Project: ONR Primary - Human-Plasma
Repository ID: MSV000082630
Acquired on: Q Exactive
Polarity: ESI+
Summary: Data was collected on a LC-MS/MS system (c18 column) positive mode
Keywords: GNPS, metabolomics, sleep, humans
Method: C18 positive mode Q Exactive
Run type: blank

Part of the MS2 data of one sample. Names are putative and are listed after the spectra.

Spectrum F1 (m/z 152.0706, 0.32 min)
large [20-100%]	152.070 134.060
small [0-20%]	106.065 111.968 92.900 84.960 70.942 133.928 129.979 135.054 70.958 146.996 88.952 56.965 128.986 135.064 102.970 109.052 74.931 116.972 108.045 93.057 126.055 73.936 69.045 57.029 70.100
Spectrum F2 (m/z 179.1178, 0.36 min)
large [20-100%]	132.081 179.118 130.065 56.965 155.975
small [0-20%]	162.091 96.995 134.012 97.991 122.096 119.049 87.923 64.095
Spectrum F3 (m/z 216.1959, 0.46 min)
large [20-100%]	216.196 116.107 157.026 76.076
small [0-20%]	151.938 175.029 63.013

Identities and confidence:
F1 (152.0706): Composition C8H10NO2+; not identified further.
Annotated peaks: 152.070 = C8H10NO2+ precursor; 134.060 = C8H8NO+ (loss of H2O); 106.065 = C7H8N+ (loss of CH2O2)
Structure candidates for C8H9NO2 [M+H]+, most likely first: N-Methylanthranilic Acid, CNc1ccccc1C(=O)O: 6%; 1-(5-amino-2-hydroxyphenyl)ethanone, CC(=O)c1cc(N)ccc1O: 5%; Acetaminophen, CC(=O)Nc1ccc(O)cc1: 4%; other: 85%
F2 (179.1178): Composition C10H15N2O+; not identified further.
Annotated peaks: 179.118 = C10H15N2O+ precursor; 162.091 = C10H12NO+ (loss of NH3); 132.081 = C9H10N+ (loss of CH5NO); 130.065 = C9H8N+ (loss of CH7NO); 122.096 = C8H12N+ (loss of C2H3NO)
F3 (216.1959): Ion C12H26NO2+, likely [M+H]+ of C12H25NO2; structure open.
Annotated peaks: 216.196 = C12H26NO2+ precursor; 116.107 = C6H14NO+; 76.076 = C3H10NO+
Structure candidates for C12H25NO2 [M+H]+, most likely first: 1-(2-hydroxypropyl)-2,2,6,6-tetramethylpiperidin-4-ol, CC(O)CN1C(C)(C)CC(O)CC1(C)C: 46%; 1-(2-methoxyethyl)-2,2,6,6-tetramethylpiperidin-4-ol, COCCN1C(C)(C)CC(O)CC1(C)C: 4%; 1-(3-hydroxypropyl)-2,2,6,6-tetramethylpiperidin-4-ol, CC1(C)CC(O)CC(C)(C)N1CCCO (in silico): 4%; 2,2,6,6-tetramethyl-1-propan-2-yloxypiperidin-4-ol, CC(C)ON1C(C)(C)CC(O)CC1(C)C: 3%; other: 43%
